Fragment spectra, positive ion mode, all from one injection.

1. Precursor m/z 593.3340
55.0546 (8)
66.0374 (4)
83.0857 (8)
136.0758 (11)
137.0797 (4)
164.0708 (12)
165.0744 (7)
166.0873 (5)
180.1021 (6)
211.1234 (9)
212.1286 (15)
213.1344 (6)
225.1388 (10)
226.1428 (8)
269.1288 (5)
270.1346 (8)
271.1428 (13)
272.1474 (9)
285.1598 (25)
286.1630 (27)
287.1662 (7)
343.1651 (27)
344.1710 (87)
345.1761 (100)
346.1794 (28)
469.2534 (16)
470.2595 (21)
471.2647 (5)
Likely formula C33H44N4O6 ([M+H]+, ion C33H45N4O6+). Class: Tetrapyrroles and derivatives. (p = 0.91). Elutes at 4.8 min.
Ranked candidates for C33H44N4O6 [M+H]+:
CCC1=C(C)C(=O)NC1CC1=NC(=Cc2[nH]c(CC3NC(=O)C(CC)C3C)c(C)c2CCC(=O)O)C(CCC(=O)O)=C1C (in silico) 13%
something else 87%
Peaks:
55.0546: C4H7+
83.0857: C6H11+
136.0758: C8H10NO+
164.0708: C9H10NO2+
166.0873: C9H12NO2+
180.1021: C10H14NO2+
211.1234: C14H15N2+
212.1286: C11H18NO3+
225.1388: C15H17N2+
269.1288: C16H17N2O2+
270.1346: C13H20NO5+
271.1428: C13H21NO5+•
285.1598: C17H21N2O2+
286.1630: C12H22N4O4+•
343.1651: C19H23N2O4+
345.1761: C14H25N4O6+

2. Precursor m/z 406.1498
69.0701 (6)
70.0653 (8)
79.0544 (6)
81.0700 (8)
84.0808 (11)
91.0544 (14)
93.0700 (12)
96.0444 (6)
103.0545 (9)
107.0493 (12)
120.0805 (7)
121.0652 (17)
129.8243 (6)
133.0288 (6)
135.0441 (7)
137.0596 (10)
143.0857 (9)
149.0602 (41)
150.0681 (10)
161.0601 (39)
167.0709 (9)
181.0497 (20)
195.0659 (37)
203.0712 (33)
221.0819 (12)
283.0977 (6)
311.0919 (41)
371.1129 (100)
Likely formula C20H20O8 ([M+NH4]+, ion C20H24NO8+). (p = 0.94). Elutes at 4.8 min.
Peaks:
69.0701: C5H9+
79.0544: C6H7+
81.0700: C6H9+
91.0544: C7H7+
93.0700: C7H9+
103.0545: C8H7+
107.0493: C7H7O+
121.0652: C8H9O+
133.0288: C8H5O2+
135.0441: C8H7O2+
137.0596: C8H9O2+
143.0857: C11H11+
149.0602: C9H9O2+
150.0681: C9H10O2+•
161.0601: C10H9O2+
167.0709: C9H11O3+
181.0497: C9H9O4+
195.0659: C10H11O4+
203.0712: C12H11O3+
221.0819: C12H13O4+ (C8H11NO4 lost)
283.0977: C17H15O4+ (C3H9NO4 lost)
311.0919: C18H15O5+ (C2H9NO3 lost)
371.1129: C20H19O7+ (H2O + NH3 lost)

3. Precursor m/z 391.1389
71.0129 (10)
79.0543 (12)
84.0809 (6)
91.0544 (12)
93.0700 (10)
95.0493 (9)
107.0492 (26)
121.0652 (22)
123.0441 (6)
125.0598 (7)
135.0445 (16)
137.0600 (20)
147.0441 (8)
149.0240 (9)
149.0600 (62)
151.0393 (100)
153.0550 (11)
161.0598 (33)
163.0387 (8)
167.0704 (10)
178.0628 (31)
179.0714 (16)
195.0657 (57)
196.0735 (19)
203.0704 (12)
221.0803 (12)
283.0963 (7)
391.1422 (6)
Composition C20H23O8+; not identified further. (p = 1.00). Elutes at 4.5 min.
Peaks:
71.0129: C3H3O2+
79.0543: C6H7+
91.0544: C7H7+
93.0700: C7H9+
95.0493: C6H7O+
107.0492: C7H7O+
121.0652: C8H9O+
123.0441: C7H7O2+
125.0598: C7H9O2+
135.0445: C8H7O2+
137.0600: C8H9O2+
147.0441: C9H7O2+
149.0240: C8H5O3+
149.0600: C9H9O2+
151.0393: C8H7O3+
153.0550: C8H9O3+
161.0598: C10H9O2+
163.0387: C9H7O3+
167.0704: C9H11O3+
178.0628: C10H10O3+•
179.0714: C10H11O3+
195.0657: C10H11O4+ (C10H12O4 lost)
196.0735: C10H12O4+•
203.0704: C12H11O3+ (C8H12O5 lost)
221.0803: C12H13O4+ (C8H10O4 lost)
283.0963: C17H15O4+ (C3H8O4 lost)
391.1422: C20H23O8+ (precursor)

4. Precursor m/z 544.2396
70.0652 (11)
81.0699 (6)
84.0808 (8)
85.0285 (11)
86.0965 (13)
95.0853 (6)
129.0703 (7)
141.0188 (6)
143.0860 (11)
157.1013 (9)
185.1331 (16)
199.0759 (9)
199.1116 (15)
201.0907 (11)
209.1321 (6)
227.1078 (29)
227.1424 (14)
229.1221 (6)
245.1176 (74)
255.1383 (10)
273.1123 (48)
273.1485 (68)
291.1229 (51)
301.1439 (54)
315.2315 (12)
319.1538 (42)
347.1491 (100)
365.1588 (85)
Likely formula C25H34O12 ([M+NH4]+, ion C25H38NO12+). (p = 0.97). Elutes at 4.7 min.
Ranked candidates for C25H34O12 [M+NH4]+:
C=C1CC23CC1(OC1OC(CO)C(O)C(O)C1O)CCC2C12CC(O)C(O)C(C)(C(=O)O1)C2C3C(=O)O 10%
Phaseolus epsilon, C=C1CC23CC1(O)CCC2C12CC(OC4OC(CO)C(O)C(O)C4O)C(O)C(C)(C(=O)O1)C2C3C(=O)O 4%
something else 86%
Peaks:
81.0699: C6H9+
85.0285: C4H5O2+
95.0853: C7H11+
129.0703: C10H9+
141.0188: C6H5O4+
143.0860: C11H11+
157.1013: C12H13+
185.1331: C14H17+
199.0759: C13H11O2+
199.1116: C14H15O+
201.0907: C13H13O2+
209.1321: C16H17+
227.1078: C15H15O2+
227.1424: C16H19O+
229.1221: C15H17O2+
245.1176: C15H17O3+
255.1383: C17H19O2+
273.1123: C16H17O4+
273.1485: C17H21O3+
291.1229: C16H19O5+
301.1439: C18H21O4+
315.2315: C21H31O2+
319.1538: C18H23O5+
347.1491: C19H23O6+ (C6H15NO6 lost)
365.1588: C19H25O7+ (C6H13NO5 lost)

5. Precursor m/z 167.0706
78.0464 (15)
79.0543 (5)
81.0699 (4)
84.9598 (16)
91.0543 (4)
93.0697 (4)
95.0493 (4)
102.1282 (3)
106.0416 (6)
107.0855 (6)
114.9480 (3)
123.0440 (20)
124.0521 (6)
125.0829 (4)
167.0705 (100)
Composition C9H11O3+; not identified further. (p = 1.00). Elutes at 4.9 min.
Peaks:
78.0464: C6H6+•
79.0543: C6H7+ (C3H4O3 lost)
81.0699: C6H9+ (C3H2O3 lost)
91.0543: C7H7+ (C2H4O3 lost)
93.0697: C7H9+ (C2H2O3 lost)
95.0493: C6H7O+ (C3H4O2 lost)
106.0416: C7H6O+•
123.0440: C7H7O2+ (C2H4O lost)
124.0521: C7H8O2+•
167.0705: C9H11O3+ (precursor)

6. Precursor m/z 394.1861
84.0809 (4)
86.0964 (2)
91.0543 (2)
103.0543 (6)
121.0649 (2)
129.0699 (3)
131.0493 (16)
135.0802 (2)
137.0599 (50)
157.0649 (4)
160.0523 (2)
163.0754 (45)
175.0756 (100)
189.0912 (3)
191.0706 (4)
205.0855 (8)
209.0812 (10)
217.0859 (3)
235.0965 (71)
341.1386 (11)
Likely formula C20H24O7 ([M+NH4]+, ion C20H28NO7+). (p = 0.99). Elutes at 4.5 min.
Peaks:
103.0543: C8H7+
131.0493: C9H7O+
137.0599: C8H9O2+
163.0754: C10H11O2+
175.0756: C11H11O2+
205.0855: C12H13O3+ (C8H15NO4 lost)
209.0812: C11H13O4+ (C9H15NO3 lost)
235.0965: C13H15O4+ (C7H13NO3 lost)
341.1386: C20H21O5+ (2 H2O + NH3 lost)

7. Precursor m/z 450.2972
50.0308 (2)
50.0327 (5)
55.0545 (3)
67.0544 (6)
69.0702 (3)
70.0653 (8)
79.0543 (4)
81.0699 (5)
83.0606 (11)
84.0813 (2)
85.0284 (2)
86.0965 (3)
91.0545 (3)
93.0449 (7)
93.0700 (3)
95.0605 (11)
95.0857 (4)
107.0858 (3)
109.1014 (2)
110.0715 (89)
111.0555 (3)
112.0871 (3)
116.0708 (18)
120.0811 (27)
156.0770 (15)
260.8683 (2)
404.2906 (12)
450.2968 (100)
Likely formula C24H39N3O5 ([M+H]+, ion C24H40N3O5+). Class: Carboxylic acids and derivatives. (p = 0.75). Elutes at 4.8 min.
Peaks:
67.0544: C5H7+
70.0653: C4H8N+
79.0543: C6H7+
81.0699: C6H9+
83.0606: C4H7N2+
93.0449: C5H5N2+
95.0605: C5H7N2+
95.0857: C7H11+
110.0715: C5H8N3+
116.0708: C5H10NO2+
120.0811: C8H10N+
156.0770: C6H10N3O2+
404.2906: C23H38N3O3+ (CH2O2 lost)
450.2968: C24H40N3O5+ (precursor)

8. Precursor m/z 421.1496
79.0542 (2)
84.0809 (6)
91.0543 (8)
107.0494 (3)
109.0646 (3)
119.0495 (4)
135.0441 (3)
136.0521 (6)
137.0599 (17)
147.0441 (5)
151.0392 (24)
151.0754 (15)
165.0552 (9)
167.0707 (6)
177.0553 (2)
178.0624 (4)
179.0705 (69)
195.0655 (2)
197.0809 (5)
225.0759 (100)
Composition C21H25O9+; not identified further. (p = 0.99). Elutes at 4.6 min.
Peaks:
91.0543: C7H7+
119.0495: C8H7O+
137.0599: C8H9O2+
147.0441: C9H7O2+
151.0392: C8H7O3+
151.0754: C9H11O2+
165.0552: C9H9O3+
167.0707: C9H11O3+
179.0705: C10H11O3+
197.0809: C10H13O4+
225.0759: C11H13O5+ (C10H12O4 lost)

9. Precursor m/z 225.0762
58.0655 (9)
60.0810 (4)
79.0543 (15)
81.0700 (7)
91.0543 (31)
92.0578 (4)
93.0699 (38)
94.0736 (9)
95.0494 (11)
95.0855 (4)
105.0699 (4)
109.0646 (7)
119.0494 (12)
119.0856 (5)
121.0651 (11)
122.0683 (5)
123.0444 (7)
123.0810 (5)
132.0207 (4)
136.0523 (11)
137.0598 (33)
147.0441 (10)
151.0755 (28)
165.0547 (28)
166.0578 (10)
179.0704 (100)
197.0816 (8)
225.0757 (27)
Likely formula C11H12O5 ([M+H]+, ion C11H13O5+). (p = 0.80). Elutes at 4.6 min.
Peaks:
79.0543: C6H7+ (C5H6O5 lost)
81.0700: C6H9+ (C5H4O5 lost)
91.0543: C7H7+ (C4H6O5 lost)
93.0699: C7H9+ (C4H4O5 lost)
95.0494: C6H7O+ (C5H6O4 lost)
105.0699: C8H9+ (C3H4O5 lost)
109.0646: C7H9O+ (C4H4O4 lost)
119.0494: C8H7O+ (C3H6O4 lost)
119.0856: C9H11+ (C2H2O5 lost)
121.0651: C8H9O+ (C3H4O4 lost)
123.0444: C7H7O2+ (C4H6O3 lost)
123.0810: C8H11O+ (C3H2O4 lost)
136.0523: C8H8O2+•
137.0598: C8H9O2+ (C3H4O3 lost)
147.0441: C9H7O2+ (C2H6O3 lost)
151.0755: C9H11O2+ (C2H2O3 lost)
165.0547: C9H9O3+ (C2H4O2 lost)
179.0704: C10H11O3+ (CH2O2 lost)
197.0816: C10H13O4+ (CO lost)
225.0757: C11H13O5+ (precursor)

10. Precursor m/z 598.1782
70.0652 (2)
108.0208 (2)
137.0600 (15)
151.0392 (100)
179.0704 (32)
Best ion formula, uncertain: C26H32NO15+. (p = 0.74). Elutes at 4.6 min.
Peaks:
137.0600: C8H9O2+
151.0392: C8H7O3+
179.0704: C10H11O3+

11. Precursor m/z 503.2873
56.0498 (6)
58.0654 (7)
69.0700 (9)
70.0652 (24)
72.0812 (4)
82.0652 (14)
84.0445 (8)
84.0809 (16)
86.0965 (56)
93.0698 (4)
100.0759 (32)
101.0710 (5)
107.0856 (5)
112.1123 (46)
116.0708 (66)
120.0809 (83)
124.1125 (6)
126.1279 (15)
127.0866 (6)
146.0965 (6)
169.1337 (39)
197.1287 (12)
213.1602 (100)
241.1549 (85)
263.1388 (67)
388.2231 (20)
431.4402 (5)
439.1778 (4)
Composition C26H39N4O6+; not identified further. (p = 0.96). Elutes at 4.9 min.
Peaks:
56.0498: C3H6N+
58.0654: C3H8N+
69.0700: C5H9+
70.0652: C4H8N+
72.0812: C4H10N+
82.0652: C5H8N+
84.0445: C4H6NO+
84.0809: C5H10N+
86.0965: C5H12N+
100.0759: C5H10NO+
101.0710: C4H9N2O+
107.0856: C8H11+
112.1123: C7H14N+
116.0708: C5H10NO2+
120.0809: C8H10N+
124.1125: C8H14N+
126.1279: C8H16N+
127.0866: C6H11N2O+
146.0965: C10H12N+
169.1337: C9H17N2O+
197.1287: C10H17N2O2+
213.1602: C11H21N2O2+
241.1549: C12H21N2O3+
263.1388: C14H19N2O3+
388.2231: C21H30N3O4+ (C5H9NO2 lost)

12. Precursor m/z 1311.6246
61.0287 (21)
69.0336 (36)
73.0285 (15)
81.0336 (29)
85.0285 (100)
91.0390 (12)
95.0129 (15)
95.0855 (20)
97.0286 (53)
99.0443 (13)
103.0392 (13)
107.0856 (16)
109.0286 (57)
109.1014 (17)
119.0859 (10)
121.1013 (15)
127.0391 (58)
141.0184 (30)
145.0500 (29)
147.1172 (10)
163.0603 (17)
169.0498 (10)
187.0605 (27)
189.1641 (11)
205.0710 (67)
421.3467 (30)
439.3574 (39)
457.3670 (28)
Composition C61H99O30+; not identified further. (p = 0.92). Elutes at 4.6 min.
Peaks:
61.0287: C2H5O2+
69.0336: C4H5O+
73.0285: C3H5O2+
81.0336: C5H5O+
85.0285: C4H5O2+
91.0390: C3H7O3+
95.0129: C5H3O2+
95.0855: C7H11+
97.0286: C5H5O2+
99.0443: C5H7O2+
103.0392: C4H7O3+
107.0856: C8H11+
109.0286: C6H5O2+
109.1014: C8H13+
119.0859: C9H11+
121.1013: C9H13+
127.0391: C6H7O3+
141.0184: C6H5O4+
145.0500: C6H9O4+
147.1172: C11H15+
163.0603: C6H11O5+
169.0498: C8H9O4+
187.0605: C8H11O5+
189.1641: C14H21+
205.0710: C8H13O6+
421.3467: C30H45O+
439.3574: C30H47O2+
457.3670: C30H49O3+

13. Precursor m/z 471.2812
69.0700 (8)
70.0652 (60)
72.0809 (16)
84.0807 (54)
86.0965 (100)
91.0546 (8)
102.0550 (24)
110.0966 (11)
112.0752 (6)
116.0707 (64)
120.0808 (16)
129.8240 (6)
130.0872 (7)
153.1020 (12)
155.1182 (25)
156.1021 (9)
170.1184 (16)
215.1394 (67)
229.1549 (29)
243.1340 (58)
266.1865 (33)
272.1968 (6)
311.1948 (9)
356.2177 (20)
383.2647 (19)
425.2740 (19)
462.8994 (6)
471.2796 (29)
Likely formula C22H38N4O7 ([M+H]+, ion C22H39N4O7+). (p = 0.95). Elutes at 4.4 min.
Peaks:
69.0700: C5H9+
70.0652: C4H8N+
72.0809: C4H10N+
84.0807: C5H10N+
86.0965: C5H12N+
91.0546: C7H7+
102.0550: C4H8NO2+
110.0966: C7H12N+
112.0752: C6H10NO+
116.0707: C5H10NO2+
120.0808: C8H10N+
130.0872: C6H12NO2+
153.1020: C8H13N2O+
155.1182: C8H15N2O+
156.1021: C8H14NO2+
170.1184: C9H16NO2+
215.1394: C10H19N2O3+
229.1549: C11H21N2O3+
243.1340: C11H19N2O4+
266.1865: C14H24N3O2+
272.1968: C13H26N3O3+ (C9H13NO4 lost)
356.2177: C17H30N3O5+ (C5H9NO2 lost)
383.2647: C19H35N4O4+ (C3H4O3 lost)
471.2796: C22H39N4O7+ (precursor)

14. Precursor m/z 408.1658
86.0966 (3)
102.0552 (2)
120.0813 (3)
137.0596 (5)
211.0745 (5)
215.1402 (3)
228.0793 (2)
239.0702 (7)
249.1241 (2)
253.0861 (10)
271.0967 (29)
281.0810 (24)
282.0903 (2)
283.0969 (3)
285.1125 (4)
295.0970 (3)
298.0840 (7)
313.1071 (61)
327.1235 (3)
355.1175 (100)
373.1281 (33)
Likely formula C20H22O8 ([M+NH4]+, ion C20H26NO8+). (p = 0.98). Elutes at 4.6 min.
Ranked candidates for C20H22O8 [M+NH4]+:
COc1cc(CCC(=O)O)cc(-c2cc(CCC(=O)O)cc(OC)c2O)c1O 19%
something else 81%
Peaks:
137.0596: C8H9O2+
271.0967: C16H15O4+ (C4H11NO4 lost)
281.0810: C17H13O4+ (C3H13NO4 lost)
313.1071: C18H17O5+ (C2H9NO3 lost)
355.1175: C20H19O6+ (2 H2O + NH3 lost)
373.1281: C20H21O7+ (H2O + NH3 lost)

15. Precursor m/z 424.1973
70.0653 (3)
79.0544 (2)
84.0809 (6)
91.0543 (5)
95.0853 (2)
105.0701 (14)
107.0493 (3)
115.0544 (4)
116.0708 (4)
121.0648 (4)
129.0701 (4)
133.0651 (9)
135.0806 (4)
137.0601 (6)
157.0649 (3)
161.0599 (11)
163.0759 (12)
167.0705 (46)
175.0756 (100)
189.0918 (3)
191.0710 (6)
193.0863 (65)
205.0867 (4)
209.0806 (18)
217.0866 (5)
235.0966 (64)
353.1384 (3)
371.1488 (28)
Likely formula C21H26O8 ([M+NH4]+, ion C21H30NO8+). (p = 0.98). Elutes at 4.5 min.
Peaks:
91.0543: C7H7+
105.0701: C8H9+
121.0648: C8H9O+
129.0701: C10H9+
133.0651: C9H9O+
135.0806: C9H11O+
137.0601: C8H9O2+
161.0599: C10H9O2+
163.0759: C10H11O2+
167.0705: C9H11O3+
175.0756: C11H11O2+
191.0710: C11H11O3+
193.0863: C11H13O3+
205.0867: C12H13O3+
209.0806: C11H13O4+
217.0866: C13H13O3+
235.0966: C13H15O4+ (C8H15NO4 lost)
371.1488: C21H23O6+ (2 H2O + NH3 lost)

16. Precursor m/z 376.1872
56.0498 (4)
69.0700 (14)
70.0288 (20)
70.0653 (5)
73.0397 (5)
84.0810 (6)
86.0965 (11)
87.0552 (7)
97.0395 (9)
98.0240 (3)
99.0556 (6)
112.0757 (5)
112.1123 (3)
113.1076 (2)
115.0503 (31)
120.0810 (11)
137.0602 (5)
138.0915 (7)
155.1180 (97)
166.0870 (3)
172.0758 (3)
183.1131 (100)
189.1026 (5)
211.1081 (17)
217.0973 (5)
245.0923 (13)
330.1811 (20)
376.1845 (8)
Composition C19H26N3O5+; not identified further. (p = 0.99). Elutes at 4.5 min.
Peaks:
56.0498: C3H6N+
69.0700: C5H9+
70.0288: C3H4NO+
70.0653: C4H8N+
73.0397: C2H5N2O+
84.0810: C5H10N+
86.0965: C5H12N+
87.0552: C3H7N2O+
97.0395: C4H5N2O+
99.0556: C4H7N2O+
112.0757: C6H10NO+
115.0503: C4H7N2O2+
120.0810: C8H10N+
137.0602: C8H9O2+
138.0915: C8H12NO+
155.1180: C8H15N2O+
183.1131: C9H15N2O2+ (C10H11NO3 lost)
189.1026: C11H13N2O+ (C8H13NO4 lost)
211.1081: C10H15N2O3+ (C9H11NO2 lost)
217.0973: C12H13N2O2+ (C7H13NO3 lost)
245.0923: C13H13N2O3+ (C6H13NO2 lost)
330.1811: C18H24N3O3+ (CH2O2 lost)
376.1845: C19H26N3O5+ (precursor)

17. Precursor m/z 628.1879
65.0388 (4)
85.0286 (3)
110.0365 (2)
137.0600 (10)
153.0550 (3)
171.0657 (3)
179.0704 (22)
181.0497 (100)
Composition C27H34NO16+; not identified further. (p = 0.97). Elutes at 4.6 min.
Peaks:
137.0600: C8H9O2+
179.0704: C10H11O3+
181.0497: C9H9O4+

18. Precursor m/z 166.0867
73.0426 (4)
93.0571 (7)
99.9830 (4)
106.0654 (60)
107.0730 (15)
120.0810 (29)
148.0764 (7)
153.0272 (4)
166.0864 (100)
Composition C9H12NO2+; not identified further. Possibly formed in the source. (p = 1.00). Elutes at 4.9 min.
Peaks:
93.0571: C6H7N+•
106.0654: C7H8N+ (C2H4O2 lost)
107.0730: C7H9N+•
120.0810: C8H10N+ (CH2O2 lost)
148.0764: C9H10NO+ (H2O lost)
166.0864: C9H12NO2+ (precursor)

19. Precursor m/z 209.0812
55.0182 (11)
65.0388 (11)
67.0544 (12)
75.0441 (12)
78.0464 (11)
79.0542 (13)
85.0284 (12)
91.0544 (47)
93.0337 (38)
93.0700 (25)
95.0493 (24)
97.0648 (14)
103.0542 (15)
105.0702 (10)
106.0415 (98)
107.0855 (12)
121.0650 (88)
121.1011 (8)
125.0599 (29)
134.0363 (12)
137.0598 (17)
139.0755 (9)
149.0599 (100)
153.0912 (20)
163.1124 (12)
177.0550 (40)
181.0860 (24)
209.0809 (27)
Composition C11H13O4+; not identified further. (p = 1.00) Possibly an in-source product of scan 15. Elutes at 4.5 min.
Peaks:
55.0182: C3H3O+ (C8H10O3 lost)
65.0388: C5H5+ (C6H8O4 lost)
67.0544: C5H7+ (C6H6O4 lost)
75.0441: C3H7O2+ (C8H6O2 lost)
78.0464: C6H6+•
79.0542: C6H7+ (C5H6O4 lost)
85.0284: C4H5O2+ (C7H8O2 lost)
91.0544: C7H7+ (C4H6O4 lost)
93.0337: C6H5O+ (C5H8O3 lost)
93.0700: C7H9+ (C4H4O4 lost)
95.0493: C6H7O+ (C5H6O3 lost)
97.0648: C6H9O+ (C5H4O3 lost)
103.0542: C8H7+ (C3H6O4 lost)
105.0702: C8H9+ (C3H4O4 lost)
106.0415: C7H6O+•
107.0855: C8H11+ (C3H2O4 lost)
121.0650: C8H9O+ (C3H4O3 lost)
121.1011: C9H13+ (C2O4 lost)
125.0599: C7H9O2+ (C4H4O2 lost)
134.0363: C8H6O2+•
137.0598: C8H9O2+ (C3H4O2 lost)
139.0755: C8H11O2+ (C3H2O2 lost)
149.0599: C9H9O2+ (C2H4O2 lost)
153.0912: C9H13O2+ (C2O2 lost)
177.0550: C10H9O3+ (CH4O lost)
181.0860: C10H13O3+ (CO lost)
209.0809: C11H13O4+ (precursor)

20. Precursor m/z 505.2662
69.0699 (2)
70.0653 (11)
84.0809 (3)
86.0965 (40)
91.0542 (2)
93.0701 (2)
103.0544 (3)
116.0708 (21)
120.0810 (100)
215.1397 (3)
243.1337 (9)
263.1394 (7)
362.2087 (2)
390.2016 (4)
Likely formula C25H36N4O7 ([M+H]+, ion C25H37N4O7+). Class: Carboxylic acids and derivatives. (p = 0.99). Elutes at 4.8 min.
Peaks:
70.0653: C4H8N+
86.0965: C5H12N+
116.0708: C5H10NO2+
120.0810: C8H10N+
243.1337: C11H19N2O4+
263.1394: C14H19N2O3+

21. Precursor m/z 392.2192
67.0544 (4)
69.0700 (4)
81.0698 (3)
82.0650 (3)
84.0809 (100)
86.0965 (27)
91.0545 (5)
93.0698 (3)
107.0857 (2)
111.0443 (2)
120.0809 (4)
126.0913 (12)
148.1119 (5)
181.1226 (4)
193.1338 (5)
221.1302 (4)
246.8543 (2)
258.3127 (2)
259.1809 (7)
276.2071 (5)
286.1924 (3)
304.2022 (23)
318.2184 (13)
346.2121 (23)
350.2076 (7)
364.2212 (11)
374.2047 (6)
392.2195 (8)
Best ion formula, uncertain: C20H30N3O5+. (p = 0.78). Elutes at 5.1 min.
Peaks:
69.0700: C5H9+
84.0809: C5H10N+
86.0965: C5H12N+
91.0545: C7H7+
126.0913: C7H12NO+
148.1119: C10H14N+
193.1338: C11H17N2O+ (C9H13NO4 lost)
259.1809: C16H23N2O+ (C4H7NO4 lost)
276.2071: C16H26N3O+ (C4H4O4 lost)
304.2022: C17H26N3O2+ (C3H4O3 lost)
318.2184: C18H28N3O2+ (C2H2O3 lost)
346.2121: C19H28N3O3+ (CH2O2 lost)
350.2076: C18H28N3O4+ (C2H2O lost)
392.2195: C20H30N3O5+ (precursor)

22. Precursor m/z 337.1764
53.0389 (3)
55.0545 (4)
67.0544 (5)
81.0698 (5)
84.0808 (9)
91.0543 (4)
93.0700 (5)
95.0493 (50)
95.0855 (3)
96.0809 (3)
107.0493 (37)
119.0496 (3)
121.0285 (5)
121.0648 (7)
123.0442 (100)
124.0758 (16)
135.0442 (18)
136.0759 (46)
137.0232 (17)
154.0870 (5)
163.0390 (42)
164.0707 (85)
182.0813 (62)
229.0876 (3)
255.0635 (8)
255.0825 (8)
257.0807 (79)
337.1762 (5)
Best ion formula, uncertain: C17H25N2O5+. This ion alone may not settle the call. (p = 0.66). Elutes at 4.4 min.
Peaks:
67.0544: C5H7+
81.0698: C6H9+
84.0808: C5H10N+
91.0543: C7H7+
93.0700: C7H9+
95.0493: C6H7O+
107.0493: C7H7O+
121.0285: C7H5O2+
121.0648: C8H9O+
123.0442: C7H7O2+
124.0758: C7H10NO+
135.0442: C8H7O2+
136.0759: C8H10NO+
137.0232: C7H5O3+
154.0870: C8H12NO2+ (C9H13NO3 lost)
163.0390: C9H7O3+ (C8H18N2O2 lost)
164.0707: C9H10NO2+ (C8H15NO3 lost)
182.0813: C9H12NO3+ (C8H13NO2 lost)
337.1762: C17H25N2O5+ (precursor)

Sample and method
Source: Mus musculus
Acquired on: Q Exactive
Sample: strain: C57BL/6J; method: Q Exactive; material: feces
Data set: Hyperglycemic Gut Antibiotic Resilience
